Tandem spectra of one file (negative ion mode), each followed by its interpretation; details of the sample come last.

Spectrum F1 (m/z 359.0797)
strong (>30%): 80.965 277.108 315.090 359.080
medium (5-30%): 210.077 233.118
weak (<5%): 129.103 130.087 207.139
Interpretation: The ion is C15H19O8S-. Estimated probability 0.96. Retention time: 3.4 min. Energy setting: 30.
Fragment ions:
  80.965: HO3S-
  207.139: C13H19O2-
  233.118: C14H17O3-
  277.108: C15H17O5-
  315.090: C14H19O6S-
  359.080: precursor

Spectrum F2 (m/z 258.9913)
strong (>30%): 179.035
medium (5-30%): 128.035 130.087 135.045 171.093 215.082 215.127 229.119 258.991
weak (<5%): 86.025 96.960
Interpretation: Likely formula C9H8O7S ([M-H]-, ion C9H7O7S-). Estimated probability 0.93. Retention time: 3.4 min. Energy setting: 30.
Fragment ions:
  96.960: HO4S-
  135.045: C8H7O2-
  179.035: C9H7O4-
  258.991: precursor
Candidates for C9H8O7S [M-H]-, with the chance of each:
  2-hydroxy-3-(4-sulfooxyphenyl)prop-2-enoic acid, O=C(O)C(O)=Cc1ccc(OS(=O)(=O)O)cc1 0.07
  caffeic acid 3-sulfate, O=C(O)C=Cc1ccc(O)c(OS(=O)(=O)O)c1 0.06
  Caffeic acid 4-O-sulfate, O=C(O)C=Cc1ccc(OS(=O)(=O)O)c(O)c1 0.05
  other 0.82

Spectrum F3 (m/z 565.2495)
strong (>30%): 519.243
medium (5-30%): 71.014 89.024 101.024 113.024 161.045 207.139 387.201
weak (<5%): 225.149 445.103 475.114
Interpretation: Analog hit: icariside B5 | CC1=CC(=O)CC(C)(C)C1(O)CCC(C)OC1OC(CO)C(O)C(O)C1O | [M+HCOO]- | delta +132.0423 | +C5H8O4. So [M+HCOO]- of C24H40O12. The link is tentative. Retention time: 3.4 min. Energy setting: 30.
Fragment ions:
  71.014: C3H3O2-
  89.024: C3H5O3-
  101.024: C4H5O3-
  113.024: C5H5O3-
  161.045: C6H9O5-
  225.149: C13H21O3-
  387.201: C19H31O8-
  519.243: C24H39O12-

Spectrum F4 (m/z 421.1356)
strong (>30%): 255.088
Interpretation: The ion is C18H21N4O8-. Estimated probability 1.00. Retention time: 3.4 min. Energy setting: 30.
Fragment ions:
  255.088: C13H11N4O2-

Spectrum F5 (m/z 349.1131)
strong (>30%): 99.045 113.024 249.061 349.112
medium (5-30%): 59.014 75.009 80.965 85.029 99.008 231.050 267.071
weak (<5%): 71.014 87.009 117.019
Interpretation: The ion is C14H21O10-. Estimated probability 1.00. Retention time: 3.4 min. Energy setting: 30.
Fragment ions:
  59.014: C2H3O2-
  71.014: C3H3O2-
  75.009: C2H3O3-
  85.029: C4H5O2-
  87.009: C3H3O3-
  99.008: C4H3O3-
  99.045: C5H7O2-
  113.024: C5H5O3-
  117.019: C4H5O4-
  231.050: C9H11O7-
  249.061: C9H13O8-
  267.071: C9H15O9-
  349.112: precursor

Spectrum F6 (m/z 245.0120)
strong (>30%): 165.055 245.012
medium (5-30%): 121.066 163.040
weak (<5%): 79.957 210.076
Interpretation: Likely formula C9H10O6S ([M-H]-, ion C9H9O6S-). Estimated probability 0.98. Retention time: 3.4 min. Energy setting: 30.
Fragment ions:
  121.066: C8H9O-
  163.040: C9H7O3-
  165.055: C9H9O3-
  245.012: precursor
Candidates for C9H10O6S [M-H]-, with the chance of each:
  2-[4-(sulfooxy)phenyl]propanoic acid, CC(C(=O)O)c1ccc(OS(=O)(=O)O)cc1 0.13
  3-[4-(sulfooxy)phenyl]propanoic acid, O=C(O)CCc1ccc(OS(=O)(=O)O)cc1 0.12
  3-(3-Hydroxyphenyl)propionic acid sulfate, O=C(O)CCc1cccc(OS(=O)(=O)O)c1 0.11
  other 0.64

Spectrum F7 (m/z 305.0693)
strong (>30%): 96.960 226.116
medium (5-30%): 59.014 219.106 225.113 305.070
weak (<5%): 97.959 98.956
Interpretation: Likely formula C12H18O7S ([M-H]-, ion C12H17O7S-). Estimated probability 0.99. Retention time: 3.4 min. Energy setting: 30.
Fragment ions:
  59.014: C2H3O2-
  96.960: HO4S-
  225.113: C12H17O4-
  305.070: precursor

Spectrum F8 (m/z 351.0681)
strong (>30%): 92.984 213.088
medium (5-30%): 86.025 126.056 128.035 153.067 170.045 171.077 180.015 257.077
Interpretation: Likely formula C12H20N2O6S2 ([M-H]-, ion C12H19N2O6S2-). Estimated probability 0.99. Retention time: 3.4 min. Energy setting: 30.
Fragment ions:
  86.025: C3H4NO2-
  126.056: C6H8NO2-
  128.035: C5H6NO3-
  153.067: C7H9N2O2-
  170.045: C7H8NO4-
  171.077: C7H11N2O3-
  180.015: C5H10NO2S2-
  213.088: C9H13N2O4-

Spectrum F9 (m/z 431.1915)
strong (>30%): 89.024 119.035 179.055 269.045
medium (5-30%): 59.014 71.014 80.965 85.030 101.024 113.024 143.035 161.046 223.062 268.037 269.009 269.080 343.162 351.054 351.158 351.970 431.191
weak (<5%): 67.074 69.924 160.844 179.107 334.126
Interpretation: The ion is C20H31O10-. Estimated probability 0.95. Retention time: 3.5 min. Energy setting: 30.
Fragment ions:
  59.014: C2H3O2-
  71.014: C3H3O2-
  85.030: C4H5O2-
  89.024: C3H5O3-
  101.024: C4H5O3-
  113.024: C5H5O3-
  119.035: C4H7O4-
  143.035: C6H7O4-
  161.046: C6H9O5-
  179.055: C6H11O6-
  179.107: C11H15O2-
  223.062: C11H11O5-
  431.191: precursor
Candidates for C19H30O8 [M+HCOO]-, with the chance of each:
  CC(=O)C=CC12OC1(C)CC(OC1OC(CO)C(O)C(O)C1O)CC2(C)C 0.06
  Citroside A, CC(=O)C=C=C1C(C)(C)CC(O)CC1(C)OC1OC(CO)C(O)C(O)C1O 0.06
  other 0.88

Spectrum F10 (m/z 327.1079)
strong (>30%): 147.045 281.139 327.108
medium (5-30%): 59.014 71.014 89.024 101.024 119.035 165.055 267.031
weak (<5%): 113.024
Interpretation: Likely formula C15H20O8 ([M-H]-, ion C15H19O8-). Estimated probability 0.94. Retention time: 3.5 min. Energy setting: 30.
Fragment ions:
  59.014: C2H3O2-
  71.014: C3H3O2-
  89.024: C3H5O3-
  101.024: C4H5O3-
  113.024: C5H5O3-
  119.035: C4H7O4-
  147.045: C9H7O2-
  165.055: C9H9O3-
  327.108: precursor
Candidates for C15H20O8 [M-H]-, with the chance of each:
  O=C(O)C(Cc1ccccc1)OC1OC(CO)C(O)C(O)C1O (in silico) 0.22
  other 0.78

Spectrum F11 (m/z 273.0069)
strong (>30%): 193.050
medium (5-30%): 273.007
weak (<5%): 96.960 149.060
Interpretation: Likely formula C10H10O7S ([M-H]-, ion C10H9O7S-). Estimated probability 1.00. Retention time: 3.5 min. Energy setting: 30.
Fragment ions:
  96.960: HO4S-
  149.060: C9H9O2-
  193.050: C10H9O4-
  273.007: precursor
Candidates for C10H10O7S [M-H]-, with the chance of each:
  ferulic acid 4-sulfate, COc1cc(C=CC(=O)O)ccc1OS(=O)(=O)O 0.48
  Isoferulic acid 3-sulfate, COc1ccc(C=CC(=O)O)cc1OS(=O)(=O)O 0.09
  other 0.43

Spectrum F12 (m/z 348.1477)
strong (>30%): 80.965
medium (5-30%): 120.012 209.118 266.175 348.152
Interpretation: Level 4: C15H27NO6S | [M-H]-. Retention time: 3.5 min. Energy setting: 30.
Fragment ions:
  80.965: HO3S-
  120.012: C3H6NO2S-
  209.118: C12H17O3-
  266.175: C15H24NO3-

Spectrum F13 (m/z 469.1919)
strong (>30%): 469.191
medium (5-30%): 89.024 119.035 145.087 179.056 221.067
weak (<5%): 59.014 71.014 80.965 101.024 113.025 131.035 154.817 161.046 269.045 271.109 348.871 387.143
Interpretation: Likely formula C19H34O13 ([M-H]-, ion C19H33O13-). Estimated probability 0.98. Retention time: 3.5 min. Energy setting: 30.
Fragment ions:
  59.014: C2H3O2-
  71.014: C3H3O2-
  89.024: C3H5O3-
  101.024: C4H5O3-
  113.025: C5H5O3-
  119.035: C4H7O4-
  131.035: C5H7O4-
  145.087: C7H13O3-
  161.046: C6H9O5-
  179.056: C6H11O6-
  221.067: C8H13O7-
  469.191: precursor

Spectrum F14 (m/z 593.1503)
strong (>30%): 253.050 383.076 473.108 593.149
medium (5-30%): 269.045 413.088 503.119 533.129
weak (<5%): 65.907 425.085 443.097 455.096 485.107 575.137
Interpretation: The ion is C27H29O15-. Estimated probability 1.00. Retention time: 3.5 min. Energy setting: 30.
Fragment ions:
  253.050: C15H9O4-
  269.045: C15H9O5-
  383.076: C20H15O8-
  413.088: C21H17O9-
  443.097: C22H19O10-
  455.096: C23H19O10-
  473.108: C23H21O11-
  485.107: C24H21O11-
  503.119: C24H23O12-
  533.129: C25H25O13-
  593.149: precursor

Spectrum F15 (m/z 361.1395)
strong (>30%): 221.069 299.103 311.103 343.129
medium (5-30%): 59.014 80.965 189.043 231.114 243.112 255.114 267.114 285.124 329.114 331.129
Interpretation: Ion formula probably C18H21N2O6-. Estimated probability 0.51. Retention time: 3.5 min. Energy setting: 30.
Fragment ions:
  59.014: C2H3O2-
  189.043: C10H7NO3-•
  221.069: C11H11NO4-•
  231.114: C13H15N2O2-
  255.114: C15H15N2O2-
  267.114: C16H15N2O2-
  285.124: C16H17N2O3-
  299.103: C16H15N2O4-
  311.103: C17H15N2O4-
  329.114: C17H17N2O5-
  331.129: C17H19N2O5-
  343.129: C18H19N2O5-

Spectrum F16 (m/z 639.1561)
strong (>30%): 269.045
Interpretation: The ion is C28H31O17-. Estimated probability 0.98. Retention time: 3.5 min. Energy setting: 30.
Fragment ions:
  269.045: C15H9O5-

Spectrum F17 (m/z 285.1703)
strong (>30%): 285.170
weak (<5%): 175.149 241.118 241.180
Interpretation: The ion is C15H25O5-. Estimated probability 0.93. Retention time: 3.5 min. Energy setting: 30.
Fragment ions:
  175.149: C13H19-
  241.180: C14H25O3-
  285.170: precursor

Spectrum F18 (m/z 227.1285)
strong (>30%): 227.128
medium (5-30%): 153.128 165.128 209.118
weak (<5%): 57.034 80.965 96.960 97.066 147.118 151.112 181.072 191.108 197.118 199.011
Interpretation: The ion is C12H19O4-. Estimated probability 1.00. Retention time: 3.5 min. Energy setting: 30.
Fragment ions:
  57.034: C3H5O-
  97.066: C6H9O-
  147.118: C11H15-
  151.112: C10H15O-
  153.128: C10H17O-
  165.128: C11H17O-
  191.108: C12H15O2-
  197.118: C11H17O3-
  209.118: C12H17O3-
  227.128: precursor

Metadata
Source: Mus musculus
Instrument: Thermo Orbitrap Exploris 120
Sample metadata: time: 8 weeks; treatment: sodium fluoride (gavage); extract: 80% methanol-water; material: ileal contents; strain: C57BL/6J; dose: 24 mg/kg
Study: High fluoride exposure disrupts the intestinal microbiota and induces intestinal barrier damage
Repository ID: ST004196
